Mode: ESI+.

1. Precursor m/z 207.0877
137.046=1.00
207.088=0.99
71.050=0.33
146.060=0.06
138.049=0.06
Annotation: Ion formula probably C9H11N4O2+. tR 0.6 min.
Fragment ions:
207.088 C9H11N4O2+ (precursor)
137.046 C5H5N4O+
71.050 C4H7O+

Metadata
Sample origin: Homo sapiens
MS platform: Q Exactive
Study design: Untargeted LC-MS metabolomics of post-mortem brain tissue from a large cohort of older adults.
Material: brain tissue
Data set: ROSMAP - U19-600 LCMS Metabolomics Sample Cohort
Keywords: brain
